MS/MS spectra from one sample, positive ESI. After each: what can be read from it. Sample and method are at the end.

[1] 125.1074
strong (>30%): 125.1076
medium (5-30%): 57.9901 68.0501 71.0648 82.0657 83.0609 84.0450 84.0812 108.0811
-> Composition C7H13N2+; not identified further. Eluted at 1021 s.
Annotated peaks: 68.0501 = C4H6N+ loss of C3H7N; 82.0657 = C5H8N+ loss of C2H5N; 83.0609 = C4H7N2+ loss of C3H6; 84.0812 = C5H10N+ loss of C2H3N; 108.0811 = C7H10N+ loss of NH3; 125.1076 = C7H13N2+ precursor

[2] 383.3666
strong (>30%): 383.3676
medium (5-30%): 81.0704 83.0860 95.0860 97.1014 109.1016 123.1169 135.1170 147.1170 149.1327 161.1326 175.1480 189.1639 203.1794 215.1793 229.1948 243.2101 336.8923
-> Composition C28H47+; not identified further. Class: Steroids and steroid derivatives. Eluted at 1040 s.
Annotated peaks: 81.0704 = C6H9+; 83.0860 = C6H11+; 95.0860 = C7H11+; 97.1014 = C7H13+; 109.1016 = C8H13+; 123.1169 = C9H15+; 135.1170 = C10H15+; 147.1170 = C11H15+; 149.1327 = C11H17+; 161.1326 = C12H17+; 175.1480 = C13H19+; 189.1639 = C14H21+; 203.1794 = C15H23+; 215.1793 = C16H23+; 229.1948 = C17H25+; 383.3676 = C28H47+ precursor

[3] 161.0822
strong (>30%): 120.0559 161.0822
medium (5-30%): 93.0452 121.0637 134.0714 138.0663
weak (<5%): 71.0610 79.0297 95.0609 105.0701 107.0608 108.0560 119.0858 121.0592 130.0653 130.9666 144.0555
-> Composition C8H9N4+; not identified further. Eluted at 1061 s.
Annotated peaks: 79.0297 = C4H3N2+ loss of C4H6N2; 93.0452 = C5H5N2+ loss of C3H4N2; 95.0609 = C5H7N2+ loss of C3H2N2; 107.0608 = C6H7N2+ loss of C2H2N2; 108.0560 = C5H6N3+ loss of C3H3N; 120.0559 = C6H6N3+ loss of C2H3N; 121.0637 = C6H7N3+•; 134.0714 = C7H8N3+ loss of HCN; 144.0555 = C8H6N3+ loss of NH3; 161.0822 = C8H9N4+ precursor

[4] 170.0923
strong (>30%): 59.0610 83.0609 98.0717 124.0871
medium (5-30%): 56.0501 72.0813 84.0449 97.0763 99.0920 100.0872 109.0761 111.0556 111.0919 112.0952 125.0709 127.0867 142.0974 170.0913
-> Composition C7H12N3O2+; not identified further. Eluted at 1056 s.
Annotated peaks: 56.0501 = C3H6N+; 59.0610 = C2H7N2+; 72.0813 = C4H10N+ loss of C3H2N2O2; 83.0609 = C4H7N2+ loss of C3H5NO2; 84.0449 = C4H6NO+ loss of C3H6N2O; 97.0763 = C5H9N2+ loss of C2H3NO2; 98.0717 = C4H8N3+ loss of C3H4O2; 99.0920 = C5H11N2+ loss of C2HNO2; 100.0872 = C4H10N3+ loss of C3H2O2; 109.0761 = C6H9N2+ loss of CH3NO2; 111.0556 = C5H7N2O+ loss of C2H5NO; 111.0919 = C6H11N2+ loss of CHNO2; 124.0871 = C6H10N3+ loss of CH2O2; 125.0709 = C6H9N2O+ loss of CH3NO; 127.0867 = C6H11N2O+ loss of HNCO; 142.0974 = C6H12N3O+ loss of CO; 170.0913 = C7H12N3O2+ precursor

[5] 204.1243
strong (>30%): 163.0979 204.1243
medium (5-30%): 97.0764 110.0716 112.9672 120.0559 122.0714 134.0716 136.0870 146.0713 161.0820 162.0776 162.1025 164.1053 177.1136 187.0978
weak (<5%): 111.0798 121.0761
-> Composition C10H14N5+; not identified further. Eluted at 1053 s.
Annotated peaks: 97.0764 = C5H9N2+; 110.0716 = C5H8N3+ loss of C5H6N2; 120.0559 = C6H6N3+ loss of C4H8N2; 121.0761 = C7H9N2+ loss of C3H5N3; 122.0714 = C6H8N3+ loss of C4H6N2; 134.0716 = C7H8N3+ loss of C3H6N2; 136.0870 = C7H10N3+ loss of C3H4N2; 146.0713 = C8H8N3+ loss of C2H6N2; 161.0820 = C8H9N4+ loss of C2H5N; 162.0776 = C7H8N5+ loss of C3H6; 162.1025 = C9H12N3+ loss of CH2N2; 163.0979 = C8H11N4+ loss of C2H3N; 164.1053 = C8H12N4+•; 187.0978 = C10H11N4+ loss of NH3; 204.1243 = C10H14N5+ precursor

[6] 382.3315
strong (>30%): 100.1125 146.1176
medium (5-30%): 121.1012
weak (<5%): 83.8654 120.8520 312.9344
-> Composition C23H44NO3+; not identified further. Eluted at 1021 s.
Annotated peaks: 100.1125 = C6H14N+; 121.1012 = C9H13+; 146.1176 = C7H16NO2+

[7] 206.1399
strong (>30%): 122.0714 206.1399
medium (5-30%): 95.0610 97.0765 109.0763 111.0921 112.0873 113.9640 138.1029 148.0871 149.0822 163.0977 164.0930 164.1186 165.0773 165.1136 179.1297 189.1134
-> Composition C10H16N5+; not identified further. Eluted at 1048 s.
Annotated peaks: 95.0610 = C5H7N2+; 97.0765 = C5H9N2+; 109.0763 = C6H9N2+ loss of C4H7N3; 111.0921 = C6H11N2+ loss of C4H5N3; 112.0873 = C5H10N3+ loss of C5H6N2; 122.0714 = C6H8N3+ loss of C4H8N2; 138.1029 = C7H12N3+ loss of C3H4N2; 148.0871 = C8H10N3+ loss of C2H6N2; 149.0822 = C7H9N4+ loss of C3H7N; 163.0977 = C8H11N4+ loss of C2H5N; 164.0930 = C7H10N5+ loss of C3H6; 164.1186 = C9H14N3+ loss of CH2N2; 165.1136 = C8H13N4+ loss of C2H3N; 179.1297 = C9H15N4+ loss of HCN; 189.1134 = C10H13N4+ loss of NH3; 206.1399 = C10H16N5+ precursor

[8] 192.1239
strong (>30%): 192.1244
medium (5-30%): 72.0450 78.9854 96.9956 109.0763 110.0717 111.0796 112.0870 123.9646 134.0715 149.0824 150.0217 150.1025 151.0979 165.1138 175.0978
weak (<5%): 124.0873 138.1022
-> Composition C9H14N5+; not identified further. Eluted at 1028 s.
Annotated peaks: 109.0763 = C6H9N2+ loss of C3H5N3; 110.0717 = C5H8N3+ loss of C4H6N2; 112.0870 = C5H10N3+ loss of C4H4N2; 124.0873 = C6H10N3+ loss of C3H4N2; 134.0715 = C7H8N3+ loss of C2H6N2; 138.1022 = C7H12N3+ loss of C2H2N2; 149.0824 = C7H9N4+ loss of C2H5N; 150.1025 = C8H12N3+ loss of CH2N2; 151.0979 = C7H11N4+ loss of C2H3N; 165.1138 = C8H13N4+ loss of HCN; 175.0978 = C9H11N4+ loss of NH3; 192.1244 = C9H14N5+ precursor

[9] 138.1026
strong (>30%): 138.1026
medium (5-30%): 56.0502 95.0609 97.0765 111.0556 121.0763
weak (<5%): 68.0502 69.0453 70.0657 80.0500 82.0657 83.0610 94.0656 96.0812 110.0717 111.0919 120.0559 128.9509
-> Composition C7H12N3+; not identified further. Eluted at 1056 s.
Annotated peaks: 56.0502 = C3H6N+ loss of C4H6N2; 68.0502 = C4H6N+ loss of C3H6N2; 69.0453 = C3H5N2+ loss of C4H7N; 70.0657 = C4H8N+ loss of C3H4N2; 80.0500 = C5H6N+ loss of C2H6N2; 82.0657 = C5H8N+ loss of C2H4N2; 83.0610 = C4H7N2+ loss of C3H5N; 94.0656 = C6H8N+ loss of CH4N2; 95.0609 = C5H7N2+ loss of C2H5N; 96.0812 = C6H10N+ loss of CH2N2; 97.0765 = C5H9N2+ loss of C2H3N; 110.0717 = C5H8N3+ loss of C2H4; 111.0919 = C6H11N2+ loss of HCN; 121.0763 = C7H9N2+ loss of NH3; 138.1026 = C7H12N3+ precursor

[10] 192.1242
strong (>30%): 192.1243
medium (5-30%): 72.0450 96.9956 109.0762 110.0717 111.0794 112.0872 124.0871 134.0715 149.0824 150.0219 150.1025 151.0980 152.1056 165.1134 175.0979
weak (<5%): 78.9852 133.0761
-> Composition C9H14N5+; not identified further. Eluted at 1061 s.
Annotated peaks: 109.0762 = C6H9N2+ loss of C3H5N3; 110.0717 = C5H8N3+ loss of C4H6N2; 112.0872 = C5H10N3+ loss of C4H4N2; 124.0871 = C6H10N3+ loss of C3H4N2; 133.0761 = C8H9N2+ loss of CH5N3; 134.0715 = C7H8N3+ loss of C2H6N2; 149.0824 = C7H9N4+ loss of C2H5N; 150.1025 = C8H12N3+ loss of CH2N2; 151.0980 = C7H11N4+ loss of C2H3N; 152.1056 = C7H12N4+•; 165.1134 = C8H13N4+ loss of HCN; 175.0979 = C9H11N4+ loss of NH3; 192.1243 = C9H14N5+ precursor

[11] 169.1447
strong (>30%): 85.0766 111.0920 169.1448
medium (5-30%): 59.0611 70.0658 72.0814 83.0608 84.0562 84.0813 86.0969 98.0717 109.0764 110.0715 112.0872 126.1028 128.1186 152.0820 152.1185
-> Composition C8H17N4+; not identified further. Eluted at 1054 s.
Annotated peaks: 59.0611 = C2H7N2+; 70.0658 = C4H8N+ loss of C4H9N3; 72.0814 = C4H10N+ loss of C4H7N3; 83.0608 = C4H7N2+ loss of C4H10N2; 84.0562 = C3H6N3+ loss of C5H11N; 84.0813 = C5H10N+ loss of C3H7N3; 85.0766 = C4H9N2+ loss of C4H8N2; 86.0969 = C5H12N+ loss of C3H5N3; 98.0717 = C4H8N3+ loss of C4H9N; 109.0764 = C6H9N2+ loss of C2H8N2; 110.0715 = C5H8N3+ loss of C3H9N; 111.0920 = C6H11N2+ loss of C2H6N2; 112.0872 = C5H10N3+ loss of C3H7N; 126.1028 = C6H12N3+ loss of C2H5N; 128.1186 = C6H14N3+ loss of C2H3N; 152.1185 = C8H14N3+ loss of NH3; 169.1448 = C8H17N4+ precursor

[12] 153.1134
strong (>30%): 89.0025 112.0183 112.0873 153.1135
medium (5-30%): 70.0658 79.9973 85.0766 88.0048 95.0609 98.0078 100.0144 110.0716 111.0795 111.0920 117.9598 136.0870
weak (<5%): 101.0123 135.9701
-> Composition C7H13N4+; not identified further. Eluted at 1055 s.
Annotated peaks: 70.0658 = C4H8N+ loss of C3H5N3; 85.0766 = C4H9N2+ loss of C3H4N2; 95.0609 = C5H7N2+ loss of C2H6N2; 110.0716 = C5H8N3+ loss of C2H5N; 111.0920 = C6H11N2+ loss of CH2N2; 112.0873 = C5H10N3+ loss of C2H3N; 136.0870 = C7H10N3+ loss of NH3; 153.1135 = C7H13N4+ precursor

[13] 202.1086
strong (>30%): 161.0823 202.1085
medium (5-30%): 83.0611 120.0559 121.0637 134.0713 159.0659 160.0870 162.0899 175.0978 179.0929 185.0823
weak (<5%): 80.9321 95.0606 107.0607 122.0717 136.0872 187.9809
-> Composition C10H12N5+; not identified further. Eluted at 1057 s.
Annotated peaks: 83.0611 = C4H7N2+; 95.0606 = C5H7N2+; 107.0607 = C6H7N2+ loss of C4H5N3; 120.0559 = C6H6N3+ loss of C4H6N2; 122.0717 = C6H8N3+ loss of C4H4N2; 134.0713 = C7H8N3+ loss of C3H4N2; 136.0872 = C7H10N3+ loss of C3H2N2; 160.0870 = C9H10N3+ loss of CH2N2; 161.0823 = C8H9N4+ loss of C2H3N; 162.0899 = C8H10N4+•; 175.0978 = C9H11N4+ loss of HCN; 185.0823 = C10H9N4+ loss of NH3; 202.1085 = C10H12N5+ precursor

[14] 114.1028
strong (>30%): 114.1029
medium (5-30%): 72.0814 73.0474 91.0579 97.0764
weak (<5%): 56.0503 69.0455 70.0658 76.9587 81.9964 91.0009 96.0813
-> Composition C5H12N3+; not identified further. Eluted at 1020 s.
Annotated peaks: 56.0503 = C3H6N+ loss of C2H6N2; 69.0455 = C3H5N2+ loss of C2H7N; 70.0658 = C4H8N+ loss of CH4N2; 72.0814 = C4H10N+ loss of CH2N2; 97.0764 = C5H9N2+ loss of NH3; 114.1029 = C5H12N3+ precursor
Ranked candidates for C5H11N3 [M+H]+: pyrrolidine-1-carboximidamide, N=C(N)N1CCCC1, p=0.08; 4,5-dimethyl-4,5-dihydro-1H-imidazol-2-amine, CC1N=C(N)NC1C, p=0.03; 4,5,6,7-tetrahydro-1H-1,3-diazepin-2-amine, NC1=NCCCCN1, p=0.03; none of these, p=0.86

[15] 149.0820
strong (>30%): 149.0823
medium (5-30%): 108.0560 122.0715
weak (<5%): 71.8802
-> Ion C7H9N4+, likely [M+H]+ of C7H8N4; structure open. Eluted at 1021 s.
Annotated peaks: 108.0560 = C5H6N3+ loss of C2H3N; 122.0715 = C6H8N3+ loss of HCN; 149.0823 = C7H9N4+ precursor
Ranked candidates for C7H8N4 [M+H]+: 3-methyl-1,2-dihydropyrimido[4,5-c]pyridazine, CC1=Cc2cncnc2NN1, p=0.14; 8-methylimidazo[1,5-a]pyrimidin-3-amine, Cc1ncn2cc(N)cnc12, p=0.08; 5,7-Dimethyl-[1,2,4]triazolo[4,3-a]pyrimidine, Cc1cc(C)n2cnnc2n1, p=0.05; none of these, p=0.73

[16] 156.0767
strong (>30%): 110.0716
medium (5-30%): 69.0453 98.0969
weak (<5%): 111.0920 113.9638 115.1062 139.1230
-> Ion C6H10N3O2+, likely [M+H]+ of C6H9N3O2; structure open. Eluted at 1034 s.
Annotated peaks: 69.0453 = C3H5N2+ loss of C3H5NO2; 110.0716 = C5H8N3+ loss of CH2O2
Ranked candidates for C6H9N3O2 [M+H]+: histidine, NC(Cc1c[nH]cn1)C(=O)O, p=0.29; 2-(1H-imidazol-5-ylamino)propanoic acid, CC(Nc1cnc[nH]1)C(=O)O, p=0.08; none of these, p=0.63

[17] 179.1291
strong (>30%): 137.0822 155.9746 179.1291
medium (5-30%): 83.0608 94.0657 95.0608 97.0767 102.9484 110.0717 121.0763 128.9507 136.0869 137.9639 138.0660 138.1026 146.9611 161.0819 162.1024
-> Composition C9H15N4+; not identified further. Eluted at 1030 s.
Annotated peaks: 83.0608 = C4H7N2+ loss of C5H8N2; 94.0657 = C6H8N+ loss of C3H7N3; 95.0608 = C5H7N2+ loss of C4H8N2; 97.0767 = C5H9N2+ loss of C4H6N2; 110.0717 = C5H8N3+ loss of C4H7N; 121.0763 = C7H9N2+ loss of C2H6N2; 136.0869 = C7H10N3+ loss of C2H5N; 137.0822 = C6H9N4+ loss of C3H6; 138.1026 = C7H12N3+ loss of C2H3N; 162.1024 = C9H12N3+ loss of NH3; 179.1291 = C9H15N4+ precursor

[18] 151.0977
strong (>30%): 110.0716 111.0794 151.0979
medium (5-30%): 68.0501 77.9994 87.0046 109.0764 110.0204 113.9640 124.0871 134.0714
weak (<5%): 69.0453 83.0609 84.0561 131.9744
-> Composition C7H11N4+; not identified further. Eluted at 1037 s.
Annotated peaks: 68.0501 = C4H6N+ loss of C3H5N3; 69.0453 = C3H5N2+ loss of C4H6N2; 83.0609 = C4H7N2+ loss of C3H4N2; 84.0561 = C3H6N3+ loss of C4H5N; 109.0764 = C6H9N2+ loss of CH2N2; 110.0716 = C5H8N3+ loss of C2H3N; 124.0871 = C6H10N3+ loss of HCN; 134.0714 = C7H8N3+ loss of NH3; 151.0979 = C7H11N4+ precursor

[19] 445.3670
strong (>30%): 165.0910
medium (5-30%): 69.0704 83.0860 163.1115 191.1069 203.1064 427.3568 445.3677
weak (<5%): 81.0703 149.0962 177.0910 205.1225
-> Composition C29H49O3+; not identified further. Class: Prenol lipids. Eluted at 1043 s.
Annotated peaks: 69.0704 = C5H9+; 81.0703 = C6H9+; 83.0860 = C6H11+; 149.0962 = C10H13O+; 163.1115 = C11H15O+; 165.0910 = C10H13O2+; 177.0910 = C11H13O2+; 191.1069 = C12H15O2+; 203.1064 = C13H15O2+; 205.1225 = C13H17O2+; 427.3568 = C29H47O2+ loss of H2O; 445.3677 = C29H49O3+ precursor

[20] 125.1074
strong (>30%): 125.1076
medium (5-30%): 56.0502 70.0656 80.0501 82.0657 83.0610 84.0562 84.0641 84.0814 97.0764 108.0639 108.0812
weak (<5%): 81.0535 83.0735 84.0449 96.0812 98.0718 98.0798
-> Composition C7H13N2+; not identified further. Eluted at 1060 s.
Annotated peaks: 56.0502 = C3H6N+ loss of C4H7N; 70.0656 = C4H8N+ loss of C3H5N; 80.0501 = C5H6N+ loss of C2H7N; 82.0657 = C5H8N+ loss of C2H5N; 83.0610 = C4H7N2+ loss of C3H6; 84.0814 = C5H10N+ loss of C2H3N; 96.0812 = C6H10N+ loss of CH3N; 97.0764 = C5H9N2+ loss of C2H4; 108.0812 = C7H10N+ loss of NH3; 125.1076 = C7H13N2+ precursor

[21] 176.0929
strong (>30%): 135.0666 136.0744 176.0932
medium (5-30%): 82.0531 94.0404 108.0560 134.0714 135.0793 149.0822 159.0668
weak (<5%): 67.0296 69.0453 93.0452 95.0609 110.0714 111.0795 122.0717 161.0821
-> Composition C8H10N5+; not identified further. Eluted at 1061 s.
Annotated peaks: 67.0296 = C3H3N2+; 69.0453 = C3H5N2+; 93.0452 = C5H5N2+ loss of C3H5N3; 94.0404 = C4H4N3+ loss of C4H6N2; 95.0609 = C5H7N2+ loss of C3H3N3; 108.0560 = C5H6N3+ loss of C3H4N2; 110.0714 = C5H8N3+ loss of C3H2N2; 122.0717 = C6H8N3+ loss of C2H2N2; 134.0714 = C7H8N3+ loss of CH2N2; 135.0666 = C6H7N4+ loss of C2H3N; 135.0793 = C7H9N3+•; 136.0744 = C6H8N4+•; 149.0822 = C7H9N4+ loss of HCN; 159.0668 = C8H7N4+ loss of NH3; 176.0932 = C8H10N5+ precursor

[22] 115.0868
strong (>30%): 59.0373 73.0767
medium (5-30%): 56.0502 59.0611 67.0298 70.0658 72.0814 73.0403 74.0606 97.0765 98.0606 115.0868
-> Ion C5H11N2O+, likely [M+H]+ of C5H10N2O; structure open. Eluted at 1045 s.
Annotated peaks: 56.0502 = C3H6N+ loss of C2H5NO; 59.0611 = C2H7N2+ loss of C3H4O; 67.0298 = C3H3N2+ loss of C2H8O; 70.0658 = C4H8N+ loss of CH3NO; 72.0814 = C4H10N+ loss of HNCO; 73.0403 = C2H5N2O+ loss of C3H6; 73.0767 = C3H9N2+ loss of C2H2O; 74.0606 = C3H8NO+ loss of C2H3N; 97.0765 = C5H9N2+ loss of H2O; 98.0606 = C5H8NO+ loss of NH3; 115.0868 = C5H11N2O+ precursor

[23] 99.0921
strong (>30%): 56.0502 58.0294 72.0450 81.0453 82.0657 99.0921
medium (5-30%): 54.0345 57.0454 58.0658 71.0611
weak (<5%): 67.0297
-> Composition C5H11N2+; not identified further. Eluted at 1045 s.
Annotated peaks: 54.0345 = C3H4N+ loss of C2H7N; 56.0502 = C3H6N+ loss of C2H5N; 57.0454 = C2H5N2+ loss of C3H6; 58.0658 = C3H8N+ loss of C2H3N; 71.0611 = C3H7N2+ loss of C2H4; 82.0657 = C5H8N+ loss of NH3; 99.0921 = C5H11N2+ precursor

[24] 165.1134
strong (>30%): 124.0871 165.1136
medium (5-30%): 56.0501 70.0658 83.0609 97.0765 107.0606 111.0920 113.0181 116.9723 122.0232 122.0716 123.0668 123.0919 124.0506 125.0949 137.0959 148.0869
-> Composition C8H13N4+; not identified further. Eluted at 1020 s.
Annotated peaks: 56.0501 = C3H6N+; 70.0658 = C4H8N+ loss of C4H5N3; 83.0609 = C4H7N2+ loss of C4H6N2; 97.0765 = C5H9N2+ loss of C3H4N2; 107.0606 = C6H7N2+ loss of C2H6N2; 111.0920 = C6H11N2+ loss of C2H2N2; 122.0716 = C6H8N3+ loss of C2H5N; 123.0668 = C5H7N4+ loss of C3H6; 123.0919 = C7H11N2+ loss of CH2N2; 124.0871 = C6H10N3+ loss of C2H3N; 137.0959 = C7H11N3+•; 148.0869 = C8H10N3+ loss of NH3; 165.1136 = C8H13N4+ precursor

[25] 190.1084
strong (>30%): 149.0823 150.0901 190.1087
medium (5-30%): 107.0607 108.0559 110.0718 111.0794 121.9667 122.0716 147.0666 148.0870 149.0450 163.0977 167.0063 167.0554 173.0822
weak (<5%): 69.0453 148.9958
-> Ion formula probably C9H12N5+. Eluted at 1058 s.
Annotated peaks: 69.0453 = C3H5N2+; 107.0607 = C6H7N2+ loss of C3H5N3; 108.0559 = C5H6N3+ loss of C4H6N2; 110.0718 = C5H8N3+ loss of C4H4N2; 122.0716 = C6H8N3+ loss of C3H4N2; 147.0666 = C7H7N4+ loss of C2H5N; 148.0870 = C8H10N3+ loss of CH2N2; 149.0823 = C7H9N4+ loss of C2H3N; 150.0901 = C7H10N4+•; 163.0977 = C8H11N4+ loss of HCN; 173.0822 = C9H9N4+ loss of NH3; 190.1087 = C9H12N5+ precursor

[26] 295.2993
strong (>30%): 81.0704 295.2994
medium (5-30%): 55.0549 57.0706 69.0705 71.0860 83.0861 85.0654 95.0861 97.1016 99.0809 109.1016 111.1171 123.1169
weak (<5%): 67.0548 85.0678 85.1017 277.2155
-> Composition C20H39O+; not identified further. Eluted at 1060 s.
Annotated peaks: 55.0549 = C4H7+; 57.0706 = C4H9+; 67.0548 = C5H7+; 69.0705 = C5H9+; 71.0860 = C5H11+; 81.0704 = C6H9+; 83.0861 = C6H11+; 85.0654 = C5H9O+; 85.1017 = C6H13+; 95.0861 = C7H11+; 97.1016 = C7H13+; 99.0809 = C6H11O+; 109.1016 = C8H13+; 111.1171 = C8H15+; 123.1169 = C9H15+; 295.2994 = C20H39O+ precursor

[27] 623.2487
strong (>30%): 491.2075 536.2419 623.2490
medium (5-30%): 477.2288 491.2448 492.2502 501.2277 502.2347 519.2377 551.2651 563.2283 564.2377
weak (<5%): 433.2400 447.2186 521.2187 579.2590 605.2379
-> Ion C34H39O11+; neutral C34H38O11, RDBE 16; structure open. Eluted at 1032 s.
Annotated peaks: 433.2400 = C28H33O4+; 447.2186 = C28H31O5+; 477.2288 = C29H33O6+; 491.2075 = C29H31O7+; 491.2448 = C30H35O6+; 492.2502 = C30H36O6+•; 501.2277 = C31H33O6+; 502.2347 = C31H34O6+•; 519.2377 = C31H35O7+; 521.2187 = C30H33O8+; 536.2419 = C31H36O8+•; 551.2651 = C32H39O8+ loss of C2O3; 563.2283 = C32H35O9+ loss of C2H4O2; 579.2590 = C33H39O9+ loss of CO2; 605.2379 = C34H37O10+ loss of H2O; 623.2490 = C34H39O11+ precursor

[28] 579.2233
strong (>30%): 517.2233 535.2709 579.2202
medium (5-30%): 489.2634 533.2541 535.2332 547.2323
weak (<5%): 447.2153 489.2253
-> Not annotated. Eluted at 1038 s.

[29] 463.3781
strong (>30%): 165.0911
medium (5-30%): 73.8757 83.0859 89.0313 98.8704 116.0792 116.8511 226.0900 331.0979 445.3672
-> Composition C29H51O4+; not identified further. Eluted at 1046 s.
Annotated peaks: 83.0859 = C6H11+; 165.0911 = C10H13O2+; 445.3672 = C29H49O3+ loss of H2O
Ranked candidates for C29H50O4 [M+H]+: Cc1c(C)c2c(c(C)c1O)CCC(C)(CCCC(C)CCCC(C)(O)CCCC(C)(C)O)O2, p=0.11; Cc1c(C)c2c(c(C)c1O)CCC(C)(CCCC(C)CC(O)CC(C)CCCC(C)(C)O)O2, p=0.06; Cc1c(C)c2c(c(C)c1O)CCC(C)(CCCC(C)CCCC(C)CCCC(C)(O)CO)O2 (in silico), p=0.05; none of these, p=0.78

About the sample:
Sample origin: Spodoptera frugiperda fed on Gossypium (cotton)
Instrument: Q Exactive
Preparation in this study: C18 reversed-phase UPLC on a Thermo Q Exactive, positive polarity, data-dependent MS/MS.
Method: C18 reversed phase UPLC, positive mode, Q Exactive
Material: larval faeces
Study: Massive Cotton pos gutcontent faeces
